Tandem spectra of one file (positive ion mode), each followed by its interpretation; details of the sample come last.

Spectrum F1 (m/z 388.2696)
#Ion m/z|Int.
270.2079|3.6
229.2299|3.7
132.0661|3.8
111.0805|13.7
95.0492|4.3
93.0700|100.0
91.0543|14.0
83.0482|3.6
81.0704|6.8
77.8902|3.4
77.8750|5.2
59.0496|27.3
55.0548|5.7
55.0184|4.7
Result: The ion is C20H38NO6+. (p = 0.91). RT = 283 s.
Annotated peaks: 55.0184 C3H3O+ | 55.0548 C4H7+ | 59.0496 C3H7O+ | 81.0704 C6H9+ | 91.0543 C7H7+ | 93.0700 C7H9+ | 95.0492 C6H7O+ | 111.0805 C7H11O+

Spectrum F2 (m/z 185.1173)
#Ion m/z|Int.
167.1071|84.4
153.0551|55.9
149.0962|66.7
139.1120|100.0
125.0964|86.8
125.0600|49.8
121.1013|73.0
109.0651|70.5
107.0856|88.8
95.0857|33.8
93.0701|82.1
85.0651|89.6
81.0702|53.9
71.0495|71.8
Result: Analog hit: 3-hydroxy-4-decenoic acid | CCCCCC=CC(O)CC(=O)O | [M+H-H2O]+ | delta +15.9949 | +O. (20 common, 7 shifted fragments) That gives C10H17O3+. The link is tentative. RT = 167 s.
Annotated peaks: 71.0495 C4H7O+ loss of C6H10O2 | 81.0702 C6H9+ loss of C4H8O3 | 85.0651 C5H9O+ loss of C5H8O2 | 93.0701 C7H9+ loss of C3H8O3 | 95.0857 C7H11+ loss of C3H6O3 | 107.0856 C8H11+ loss of C2H6O3 | 109.0651 C7H9O+ loss of C3H8O2 | 125.0600 C7H9O2+ loss of C3H8O | 125.0964 C8H13O+ loss of C2H4O2 | 139.1120 C9H15O+ loss of CH2O2 | 149.0962 C10H13O+ loss of 2 H2O | 167.1071 C10H15O2+ loss of H2O

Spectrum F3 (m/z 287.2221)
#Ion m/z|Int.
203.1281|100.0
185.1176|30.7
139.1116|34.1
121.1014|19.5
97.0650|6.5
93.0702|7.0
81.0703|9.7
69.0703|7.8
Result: Likely formula C16H30O4 ([M+H]+, ion C16H31O4+). Likely class: Fatty Acyls. (p = 0.99). RT = 358 s.
Ranked candidates for C16H30O4 [M+H]+: Diisopropyl sebacate, CC(C)OC(=O)CCCCCCCCC(=O)OC(C)C 0.30 | something else 0.70
Annotated peaks: 69.0703 C5H9+ | 81.0703 C6H9+ | 93.0702 C7H9+ loss of C9H22O4 | 97.0650 C6H9O+ loss of C10H22O3 | 121.1014 C9H13+ loss of C7H18O4 | 139.1116 C9H15O+ loss of C7H16O3 | 185.1176 C10H17O3+ loss of C6H14O | 203.1281 C10H19O4+ loss of C6H12

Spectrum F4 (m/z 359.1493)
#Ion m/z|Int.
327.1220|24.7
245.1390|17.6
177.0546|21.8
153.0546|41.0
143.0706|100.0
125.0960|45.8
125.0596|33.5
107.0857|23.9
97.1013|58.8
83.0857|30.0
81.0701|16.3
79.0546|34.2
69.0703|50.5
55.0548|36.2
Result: The ion is C20H23O6+. (p = 0.98). RT = 207 s.
Annotated peaks: 55.0548 C4H7+ | 69.0703 C5H9+ | 79.0546 C6H7+ | 81.0701 C6H9+ | 83.0857 C6H11+ | 97.1013 C7H13+ | 107.0857 C8H11+ | 125.0596 C7H9O2+ | 125.0960 C8H13O+ | 143.0706 C7H11O3+ | 153.0546 C8H9O3+ | 177.0546 C10H9O3+ loss of C10H14O3

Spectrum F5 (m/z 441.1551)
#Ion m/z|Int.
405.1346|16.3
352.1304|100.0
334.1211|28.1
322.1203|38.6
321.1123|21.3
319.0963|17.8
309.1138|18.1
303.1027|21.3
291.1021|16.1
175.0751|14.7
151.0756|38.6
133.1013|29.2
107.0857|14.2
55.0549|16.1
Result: Best ion formula, uncertain: C24H25O8+. (p = 0.56). RT = 244 s.
Annotated peaks: 55.0549 C4H7+ | 107.0857 C8H11+ | 133.1013 C10H13+ | 151.0756 C9H11O2+ | 175.0751 C11H11O2+ | 291.1021 C19H15O3+ loss of C5H10O5 | 303.1027 C20H15O3+ loss of C4H10O5 | 319.0963 C20H15O4+ loss of C4H10O4 | 321.1123 C20H17O4+ loss of C4H8O4 | 322.1203 C20H18O4+• | 334.1211 C21H18O4+• | 352.1304 C21H20O5+• | 405.1346 C24H21O6+ loss of 2 H2O

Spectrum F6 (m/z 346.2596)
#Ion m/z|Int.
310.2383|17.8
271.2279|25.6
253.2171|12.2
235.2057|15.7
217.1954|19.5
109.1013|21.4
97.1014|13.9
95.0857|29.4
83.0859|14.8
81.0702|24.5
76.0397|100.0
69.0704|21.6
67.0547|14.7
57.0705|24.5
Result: Level 3: related to the [M+H-H2O]+ ion of 3-hydroxyhexadecanoyl glycine, CCCCCCCCCCCCCC(O)CC(=O)NCC(=O)O, with +H2O2 (+34.0055 Da). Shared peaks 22, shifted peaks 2. That gives C18H36NO5+. The formula is firmer than the structure. RT = 240 s.
Annotated peaks: 57.0705 C4H9+ | 67.0547 C5H7+ | 69.0704 C5H9+ | 76.0397 C2H6NO2+ | 81.0702 C6H9+ | 83.0859 C6H11+ | 95.0857 C7H11+ | 97.1014 C7H13+ | 109.1013 C8H13+ | 253.2171 C16H29O2+ loss of C2H7NO3 | 271.2279 C16H31O3+ loss of C2H5NO2

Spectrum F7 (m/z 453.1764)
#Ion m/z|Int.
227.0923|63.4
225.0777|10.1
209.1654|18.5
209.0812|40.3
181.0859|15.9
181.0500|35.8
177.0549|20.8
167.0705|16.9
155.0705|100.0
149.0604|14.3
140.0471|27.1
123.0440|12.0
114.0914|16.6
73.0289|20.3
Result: The ion is C22H29O10+. (p = 1.00). RT = 162 s.
Annotated peaks: 73.0289 C3H5O2+ | 123.0440 C7H7O2+ | 140.0471 C7H8O3+• | 149.0604 C9H9O2+ | 155.0705 C8H11O3+ | 167.0705 C9H11O3+ | 177.0549 C10H9O3+ | 181.0500 C9H9O4+ | 181.0859 C10H13O3+ | 209.0812 C11H13O4+ | 227.0923 C11H15O5+

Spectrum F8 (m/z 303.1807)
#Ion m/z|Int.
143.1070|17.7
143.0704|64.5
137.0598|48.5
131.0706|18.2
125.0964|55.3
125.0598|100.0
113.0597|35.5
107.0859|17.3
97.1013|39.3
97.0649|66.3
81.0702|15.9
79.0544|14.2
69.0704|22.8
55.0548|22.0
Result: The ion is C15H27O6+. (p = 0.99). RT = 190 s.
Annotated peaks: 55.0548 C4H7+ | 69.0704 C5H9+ | 79.0544 C6H7+ | 81.0702 C6H9+ | 97.0649 C6H9O+ | 97.1013 C7H13+ | 107.0859 C8H11+ loss of C7H16O6 | 113.0597 C6H9O2+ loss of C9H18O4 | 125.0598 C7H9O2+ loss of C8H18O4 | 125.0964 C8H13O+ loss of C7H14O5 | 131.0706 C6H11O3+ loss of C9H16O3 | 137.0598 C8H9O2+ loss of C7H18O4 | 143.0704 C7H11O3+ loss of C8H16O3 | 143.1070 C8H15O2+ loss of C7H12O4

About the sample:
Organism: Homo sapiens
Instrument: Q Exactive
Study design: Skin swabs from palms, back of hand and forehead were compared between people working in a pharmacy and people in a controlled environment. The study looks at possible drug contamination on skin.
Material: skin swab
Study: Pharm vs Control Skin study
